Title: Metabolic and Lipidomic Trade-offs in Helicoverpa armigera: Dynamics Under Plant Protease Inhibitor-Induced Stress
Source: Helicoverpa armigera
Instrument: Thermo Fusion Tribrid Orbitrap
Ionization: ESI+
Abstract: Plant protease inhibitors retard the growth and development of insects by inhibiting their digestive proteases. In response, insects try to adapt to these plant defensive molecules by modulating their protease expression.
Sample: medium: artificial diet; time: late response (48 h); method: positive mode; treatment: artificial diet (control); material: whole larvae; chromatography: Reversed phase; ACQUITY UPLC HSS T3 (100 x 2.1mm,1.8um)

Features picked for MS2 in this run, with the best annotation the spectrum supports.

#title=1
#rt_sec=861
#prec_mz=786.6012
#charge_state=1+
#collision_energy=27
[184.0719,1.00] C5H15NO4P+
ID: The ion is C44H85NO8P+. Likely class: Glycerophospholipids.

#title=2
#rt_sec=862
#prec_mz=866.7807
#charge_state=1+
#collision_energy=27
[81.0694,0.09] C6H9+
[83.0851,0.08] C6H11+
[95.0850,0.15] C7H11+
[97.1006,0.08] C7H13+
[109.1005,0.11] C8H13+
[121.1004,0.04] C9H13+
[123.1160,0.08] C9H15+
[137.1316,0.04] C10H17+
[239.2351,0.12] C16H31O+
[245.2245,0.09] C18H29+
[263.2350,0.10] C18H31O+
[299.2556,0.04] C18H35O3+
[313.2713,0.19] C19H37O3+
[337.2711,0.05] C21H37O3+
[451.3749,0.17] C28H51O4+
[467.3698,0.18] C28H51O5+
[551.4994,1.00] C35H67O4+
[575.4993,0.58]
[579.5280,0.05] C37H71O4+
[593.5095,0.77] C37H69O5+
ID: The ion is C53H104NO7+. Likely class: Glycerolipids.

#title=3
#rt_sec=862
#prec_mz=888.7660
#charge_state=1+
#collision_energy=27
[81.0694,0.07] C6H9+
[95.0850,0.09] C7H11+
[109.1005,0.06] C8H13+
[121.1004,0.05] C9H13+
[123.1160,0.04] C9H15+
[135.1159,0.05] C10H15+
[265.2506,0.09]
[339.2867,0.11]
[575.4990,0.17]
[577.5145,0.07]
[589.4777,0.04] C35H66NaO5+
[601.5145,1.00] C37H70NaO4+
[603.5301,0.69]
[615.4926,0.05] C37H68NaO5+
ID: The ion is C53H103NNaO7+. This ion alone may not settle the call.

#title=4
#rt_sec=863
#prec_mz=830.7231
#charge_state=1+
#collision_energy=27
[81.0694,0.23] C6H9+
[95.0850,0.29] C7H11+
[97.1005,0.09] C7H13+
[107.0847,0.09] C8H11+
[109.1005,0.19] C8H13+
[121.1004,0.19] C9H13+
[123.1160,0.15] C9H15+
[135.1159,0.17] C10H15+
[149.1314,0.10] C11H17+
[184.0719,1.00]
[205.1932,0.08] C15H25+
[263.2349,0.15] C18H31O+
[311.2551,0.16] C19H35O3+
[313.2705,0.10] C19H37O3+
[337.2709,0.25] C21H37O3+
[339.2868,0.10] C21H39O3+
[531.4368,0.16] C34H59O4+
[533.4521,0.98] C34H61O4+
[547.4677,0.19] C35H63O4+
[557.4518,0.23] C36H61O4+
[559.4681,0.28] C36H63O4+
[561.4832,0.16] C36H65O4+
[571.4681,0.08] C37H63O4+
[573.4834,0.85] C37H65O4+
[575.4989,0.91] C37H67O4+
[585.4835,0.10] C38H65O4+
[599.4987,0.23] C39H67O4+
[601.5140,0.13] C39H69O4+
ID: Level 3: TG 49:4 | C52H92O6 | [M+NH4]+. Sum composition; the individual chains are not resolved.

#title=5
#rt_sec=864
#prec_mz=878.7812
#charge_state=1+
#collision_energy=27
[81.0694,0.33] C6H9+
[83.0850,0.21] C6H11+
[95.0849,0.53] C7H11+
[97.1006,0.27] C7H13+
[107.0847,0.14] C8H11+
[109.1005,0.42] C8H13+
[121.1002,0.18] C9H13+
[123.1159,0.21] C9H15+
[135.1160,0.20] C10H15+
[137.1314,0.13] C10H17+
[239.2350,0.13] C16H31O+
[261.2197,0.24] C18H29O+
[263.2348,0.13] C18H31O+
[265.2506,0.18] C18H33O+
[279.2299,0.28] C18H31O2+
[299.2559,0.14] C18H35O3+
[339.2862,0.15] C21H39O3+
[561.4842,0.22] C36H65O4+
[563.4991,1.00] C36H67O4+
[565.5142,0.95] C36H69O4+
[575.4970,0.17] C37H67O4+
[577.5171,0.99] C37H69O4+
[579.4925,0.55] C36H67O5+
[591.4854,0.38]
[591.5345,0.16] C38H71O4+
[601.5129,0.21]
[605.5070,0.76] C38H69O5+
[619.5244,0.50] C39H71O5+
ID: The ion is C54H104NO7+.

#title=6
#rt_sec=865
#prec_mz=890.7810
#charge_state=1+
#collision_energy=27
[81.0694,0.12] C6H9+
[83.0850,0.06] C6H11+
[95.0850,0.17] C7H11+
[97.1006,0.06] C7H13+
[99.0798,0.05] C6H11O+
[107.0849,0.04] C8H11+
[109.1005,0.12] C8H13+
[121.1004,0.08] C9H13+
[123.1160,0.07] C9H15+
[135.1159,0.09] C10H15+
[137.1316,0.04] C10H17+
[147.1158,0.06] C11H15+
[149.1314,0.06] C11H17+
[163.1469,0.05] C12H19+
[239.2350,0.06] C16H31O+
[243.2088,0.08] C18H27+
[261.2192,0.14] C18H29O+
[265.2506,0.08] C18H33O+
[279.2296,0.17] C18H31O2+
[313.2712,0.07] C19H37O3+
[339.2867,0.05] C21H39O3+
[573.4837,0.05] C37H65O4+
[575.4993,0.14] C37H67O4+
[577.5148,1.00] C37H69O4+
[591.4940,0.42] C37H67O5+
[599.4990,0.08]
[603.5273,0.07] C39H71O4+
[617.5095,0.58] C39H69O5+
ID: Ion C55H104NO7+, likely [M+NH4]+ of C55H100O7; structure open.

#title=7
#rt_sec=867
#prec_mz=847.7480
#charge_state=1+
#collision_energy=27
[81.0694,0.22] C6H9+
[82.0728,0.07]
[83.0850,0.07] C6H11+
[95.0850,0.27] C7H11+
[96.0883,0.09]
[97.1006,0.07] C7H13+
[109.1005,0.15] C8H13+
[121.1003,0.10] C9H13+
[123.1159,0.11] C9H15+
[135.1158,0.07] C10H15+
[263.2352,0.10] C18H31O+
[264.2382,0.11]
[547.4648,0.19]
[548.4707,0.69]
[549.4749,1.00]
[550.4780,0.77] C34H64NO4+
[572.4694,0.08]
[573.4766,0.19] C32H65N2O6+
[574.4822,0.22] C36H64NO4+
[575.4929,0.10] C32H67N2O6+
[576.4988,0.18] C36H66NO4+
[577.5065,0.21] C32H69N2O6+
[578.5117,0.21] C36H68NO4+
[600.5027,0.14]
[601.5057,0.36]
[602.5101,0.44] C38H68NO4+
[603.5218,0.13] C34H71N2O6+
[604.5244,0.16] C38H70NO4+
ID: The ion is C52H99N2O6+. This ion alone may not settle the call.

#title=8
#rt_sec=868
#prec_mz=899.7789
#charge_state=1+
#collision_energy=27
[81.0694,0.14] C6H9+
[82.0728,0.05]
[93.0694,0.04] C7H9+
[95.0850,0.17] C7H11+
[96.0883,0.06]
[107.0849,0.04] C8H11+
[109.1005,0.10] C8H13+
[121.1004,0.05] C9H13+
[123.1160,0.07] C9H15+
[135.1158,0.05] C10H15+
[149.1314,0.04] C11H17+
[263.2352,0.08] C18H31O+
[264.2384,0.09]
[338.2744,0.04]
[599.4980,0.12]
[600.5023,0.52]
[601.5057,1.00]
[602.5092,0.81] C38H68NO4+
ID: The ion is C56H103N2O6+. This ion alone may not settle the call.

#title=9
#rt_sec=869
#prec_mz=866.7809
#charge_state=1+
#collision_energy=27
[81.0694,0.12] C6H9+
[83.0850,0.11] C6H11+
[85.1007,0.04] C6H13+
[95.0850,0.19] C7H11+
[97.1006,0.09] C7H13+
[109.1005,0.16] C8H13+
[111.1162,0.06] C8H15+
[121.1005,0.05] C9H13+
[123.1160,0.09] C9H15+
[137.1315,0.05] C10H17+
[239.2351,0.13] C16H31O+
[245.2244,0.09] C18H29+
[263.2350,0.10] C18H31O+
[313.2713,0.20] C19H37O3+
[337.2712,0.05] C21H37O3+
[451.3749,0.17] C28H51O4+
[467.3698,0.18] C28H51O5+
[551.4993,1.00] C35H67O4+
[575.4993,0.59]
[577.5147,0.16] C37H69O4+
[578.5183,0.45]
[579.5220,0.56]
[593.5094,0.86] C37H69O5+
ID: The ion is C53H104NO7+.

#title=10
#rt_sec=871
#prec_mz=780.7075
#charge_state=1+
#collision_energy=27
[81.0694,0.10] C6H9+
[83.0850,0.09] C6H11+
[95.0850,0.22] C7H11+
[97.1005,0.09] C7H13+
[109.1005,0.18] C8H13+
[121.1004,0.10] C9H13+
[123.1160,0.12] C9H15+
[135.1158,0.07] C10H15+
[137.1315,0.06] C10H17+
[184.0719,0.12]
[205.1937,0.05] C15H25+
[211.2044,0.06] C14H27O+
[239.2352,0.08] C16H31O+
[265.2504,0.09] C18H33O+
[285.2403,0.17] C17H33O3+
[299.2561,0.07] C18H35O3+
[313.2712,0.16] C19H37O3+
[481.4215,0.74] C30H57O4+
[495.4372,0.13] C31H59O4+
[507.4370,1.00] C32H59O4+
[509.4524,0.52] C32H61O4+
[521.4525,0.58] C33H61O4+
[523.4680,0.62] C33H63O4+
[535.4681,0.59] C34H63O4+
[537.4835,0.16] C34H65O4+
[549.4834,0.24] C35H65O4+
[563.4994,0.34] C36H67O4+
[577.5147,0.44] C37H69O4+
ID: Lipid: TG 45:1 (C48H90O6, [M+NH4]+).

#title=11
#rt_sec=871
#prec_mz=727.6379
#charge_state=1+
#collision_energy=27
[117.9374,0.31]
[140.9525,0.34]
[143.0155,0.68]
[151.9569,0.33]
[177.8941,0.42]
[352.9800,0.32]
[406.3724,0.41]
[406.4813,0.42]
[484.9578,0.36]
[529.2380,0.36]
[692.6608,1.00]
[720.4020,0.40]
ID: No confident match or formula.

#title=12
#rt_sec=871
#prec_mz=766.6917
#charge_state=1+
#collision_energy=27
[81.0694,0.09] C6H9+
[83.0846,0.05] C6H11+
[95.0849,0.17] C7H11+
[97.1006,0.07] C7H13+
[109.1006,0.10] C8H13+
[123.1160,0.06] C9H15+
[135.1154,0.05] C10H15+
[155.1420,0.06] C10H19O+
[183.1724,0.05] C12H23O+
[211.2037,0.05] C14H27O+
[237.2190,0.04] C16H29O+
[239.2346,0.04] C16H31O+
[265.2502,0.05] C18H33O+
[313.2710,0.04] C19H37O3+
[467.4058,0.64] C29H55O4+
[493.4212,1.00] C31H57O4+
[495.4372,0.42] C31H59O4+
[521.4523,0.39] C33H61O4+
[523.4684,0.11] C33H63O4+
[549.4833,0.51] C35H65O4+
[577.5146,0.55] C37H69O4+
[706.5801,0.05]
ID: Level 3: TG 44:1 | C47H88O6 | [M+NH4]+.

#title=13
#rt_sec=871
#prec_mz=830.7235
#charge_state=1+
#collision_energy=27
[81.0693,0.15] C6H9+
[95.0849,0.14] C7H11+
[97.1005,0.06] C7H13+
[107.0847,0.07] C8H11+
[109.1005,0.11] C8H13+
[121.1004,0.12] C9H13+
[123.1157,0.08] C9H15+
[135.1158,0.08] C10H15+
[137.1316,0.06] C10H17+
[149.1314,0.06] C11H17+
[184.0719,1.00]
[208.2042,0.46] C14H26N+
[221.1882,0.24] C15H25O+
[263.2349,0.06] C18H31O+
[311.2559,0.11] C19H35O3+
[337.2703,0.13] C21H37O3+
[530.5253,0.11] C36H68NO+
[531.4338,0.11] C34H59O4+
[533.4519,0.58] C34H61O4+
[547.4703,0.07] C35H63O4+
[557.4501,0.14] C36H61O4+
[559.4673,0.14] C36H63O4+
[561.4843,0.07] C36H65O4+
[573.4826,0.50] C37H65O4+
[575.4990,0.48] C37H67O4+
[577.5176,0.06] C37H69O4+
[599.5001,0.08] C39H67O4+
[601.5168,0.09] C39H69O4+
ID: Precursor ion composition C52H96NO6+; no structure assigned.

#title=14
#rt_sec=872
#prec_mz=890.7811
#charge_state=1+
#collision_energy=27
[81.0694,0.06] C6H9+
[95.0850,0.10] C7H11+
[97.1006,0.04] C7H13+
[109.1005,0.07] C8H13+
[121.1004,0.04] C9H13+
[135.1159,0.05] C10H15+
[261.2192,0.04] C18H29O+
[265.2505,0.09] C18H33O+
[279.2298,0.05] C18H31O2+
[575.4993,0.05] C37H67O4+
[577.5147,0.36] C37H69O4+
[591.4938,0.14] C37H67O5+
[603.5301,1.00] C39H71O4+
[605.5447,0.05] C39H73O4+
[617.5093,0.19] C39H69O5+
ID: Ion C55H104NO7+, likely [M+NH4]+ of C55H100O7; structure open. Likely class: Glycerolipids.

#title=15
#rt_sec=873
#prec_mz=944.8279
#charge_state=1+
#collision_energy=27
[81.0693,0.19] C6H9+
[83.0847,0.09] C6H11+
[93.0691,0.09] C7H9+
[95.0850,0.28] C7H11+
[109.1007,0.13] C8H13+
[121.1001,0.11] C9H13+
[123.1158,0.11] C9H15+
[135.1156,0.10] C10H15+
[137.1312,0.09] C10H17+
[147.1156,0.13] C11H15+
[149.1313,0.12] C11H17+
[243.2089,0.09] C18H27+
[261.2192,0.23] C18H29O+
[263.2347,0.11] C18H31O+
[277.2139,0.09] C18H29O2+
[279.2297,0.29] C18H31O2+
[575.4994,0.11] C37H67O4+
[599.4989,0.20] C39H67O4+
[601.5146,0.15] C39H69O4+
[603.5289,0.12] C39H71O4+
[615.4937,0.44] C39H67O5+
[617.5091,0.39] C39H69O5+
[629.5463,0.14] C41H73O4+
[631.5611,1.00] C41H75O4+
[633.5783,0.12] C41H77O4+
[645.5402,0.33] C41H73O5+
[647.5554,0.27] C41H75O5+
[876.7063,0.11]
ID: The ion is C59H110NO7+. Likely class: Glycerolipids.

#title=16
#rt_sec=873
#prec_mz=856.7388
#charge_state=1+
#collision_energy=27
[80.0490,0.16] C5H6N+
[81.0694,0.15] C6H9+
[83.0848,0.06] C6H11+
[93.0690,0.06] C7H9+
[95.0849,0.16] C7H11+
[107.0846,0.07] C8H11+
[109.1005,0.14] C8H13+
[121.1003,0.16] C9H13+
[123.1160,0.13] C9H15+
[133.0999,0.05] C10H13+
[135.1157,0.13] C10H15+
[149.1310,0.09] C11H17+
[161.1309,0.06] C12H17+
[163.1467,0.08] C12H19+
[184.0720,0.28]
[205.1935,0.12] C15H25+
[221.1886,0.10] C15H25O+
[223.2032,0.05] C15H27O+
[245.2242,0.07] C18H29+
[263.2350,0.16] C18H31O+
[337.2711,0.57] C21H37O3+
[339.2863,0.07] C21H39O3+
[557.4518,0.08] C36H61O4+
[559.4680,0.82] C36H63O4+
[599.4988,1.00] C39H67O4+
[600.5046,0.04]
[601.5137,0.31] C39H69O4+
[856.7423,0.06] precursor
ID: Level 3: TG 51:5 | C54H94O6 | [M+NH4]+.

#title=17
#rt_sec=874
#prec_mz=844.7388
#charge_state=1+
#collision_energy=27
[81.0694,0.10] C6H9+
[95.0850,0.12] C7H11+
[109.1005,0.09] C8H13+
[121.1004,0.05] C9H13+
[123.1160,0.07] C9H15+
[135.1159,0.05] C10H15+
[263.2349,0.09] C18H31O+
[337.2710,0.04] C21H37O3+
[545.4526,0.09] C35H61O4+
[547.4680,1.00] C35H63O4+
[571.4680,0.14] C37H63O4+
[573.4836,0.09] C37H65O4+
[575.4993,0.18] C37H67O4+
[599.4990,0.38] C39H67O4+
[601.5146,0.14] C39H69O4+
ID: [M+NH4]+ of TG 50:4, C53H94O6 (rule-based lipid annotation).

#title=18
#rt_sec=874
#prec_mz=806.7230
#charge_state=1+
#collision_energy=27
[81.0694,0.13] C6H9+
[83.0850,0.07] C6H11+
[95.0850,0.22] C7H11+
[97.1006,0.10] C7H13+
[109.1005,0.16] C8H13+
[121.1004,0.14] C9H13+
[123.1160,0.12] C9H15+
[135.1158,0.11] C10H15+
[149.1313,0.06] C11H17+
[205.1935,0.09] C15H25+
[211.2043,0.06] C14H27O+
[239.2352,0.06] C16H31O+
[263.2352,0.07] C18H31O+
[285.2404,0.13] C17H33O3+
[311.2554,0.08] C19H35O3+
[313.2712,0.13] C19H37O3+
[339.2865,0.12] C21H39O3+
[507.4367,0.34] C32H59O4+
[509.4524,0.67] C32H61O4+
[521.4534,0.06] C33H61O4+
[533.4523,0.63] C34H61O4+
[535.4678,0.34] C34H63O4+
[547.4678,0.44] C35H63O4+
[549.4835,1.00] C35H65O4+
[561.4834,0.53] C36H65O4+
[563.4991,0.09] C36H67O4+
[575.4988,0.38] C37H67O4+
[577.5141,0.13] C37H69O4+
ID: Lipid: TG 47:2 (C50H92O6, [M+NH4]+).

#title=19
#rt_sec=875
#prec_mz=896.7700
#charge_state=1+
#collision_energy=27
[81.0694,0.08] C6H9+
[95.0850,0.10] C7H11+
[109.1005,0.06] C8H13+
[121.1004,0.04] C9H13+
[123.1160,0.05] C9H15+
[263.2348,0.09] C18H31O+
[337.2711,0.04] C21H37O3+
[599.4990,1.00] C39H67O4+
ID: [M+NH4]+ of TG 54:6, C57H98O6 (rule-based lipid annotation).

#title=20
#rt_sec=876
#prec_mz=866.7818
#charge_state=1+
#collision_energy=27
[81.0694,0.13] C6H9+
[83.0851,0.09] C6H11+
[95.0850,0.22] C7H11+
[97.1006,0.11] C7H13+
[109.1004,0.15] C8H13+
[111.1162,0.08] C8H15+
[121.1000,0.06] C9H13+
[123.1160,0.10] C9H15+
[137.1315,0.06] C10H17+
[239.2351,0.15] C16H31O+
[245.2243,0.07] C18H29+
[263.2349,0.12] C18H31O+
[266.2539,0.04]
[313.2713,0.19] C19H37O3+
[451.3748,0.18] C28H51O4+
[467.3696,0.16] C28H51O5+
[551.4990,1.00] C35H67O4+
[575.4988,0.59]
[577.5144,0.24] C37H69O4+
[578.5181,0.72]
[579.5215,0.88]
[593.5090,0.82] C37H69O5+
ID: The ion is C53H104NO7+.

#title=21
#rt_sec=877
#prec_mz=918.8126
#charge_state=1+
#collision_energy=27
[81.0694,0.19] C6H9+
[83.0850,0.11] C6H11+
[95.0850,0.26] C7H11+
[97.1006,0.13] C7H13+
[109.1005,0.19] C8H13+
[111.1161,0.07] C8H15+
[121.1004,0.14] C9H13+
[123.1160,0.10] C9H15+
[135.1159,0.16] C10H15+
[147.1158,0.07] C11H15+
[149.1315,0.09] C11H17+
[243.2088,0.08] C18H27+
[245.2245,0.07] C18H29+
[247.2401,0.07] C18H31+
[261.2191,0.12] C18H29O+
[263.2347,0.09] C18H31O+
[265.2505,0.19] C18H33O+
[279.2296,0.16] C18H31O2+
[339.2868,0.19] C21H39O3+
[341.3020,0.07] C21H41O3+
[477.3901,0.10] C30H53O4+
[493.3849,0.14] C30H53O5+
[599.4987,0.08]
[601.5144,0.38] C39H69O4+
[603.5301,0.98] C39H71O4+
[605.5457,0.78] C39H73O4+
[617.5092,0.57] C39H69O5+
[619.5248,1.00] C39H71O5+
ID: Ion C57H108NO7+, likely [M+NH4]+ of C57H104O7; structure open.

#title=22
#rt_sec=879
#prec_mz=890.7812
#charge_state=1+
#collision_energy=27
[81.0694,0.06] C6H9+
[83.0850,0.04] C6H11+
[95.0850,0.10] C7H11+
[97.1006,0.05] C7H13+
[109.1005,0.06] C8H13+
[121.1003,0.05] C9H13+
[123.1160,0.04] C9H15+
[135.1160,0.05] C10H15+
[265.2505,0.09] C18H33O+
[279.2300,0.05] C18H31O2+
[575.4992,0.07] C37H67O4+
[577.5146,0.44] C37H69O4+
[591.4930,0.12] C37H67O5+
[603.5300,1.00] C39H71O4+
[605.5456,0.21] C39H73O4+
[617.5090,0.16] C39H69O5+
ID: Ion C55H104NO7+, likely [M+NH4]+ of C55H100O7; structure open.
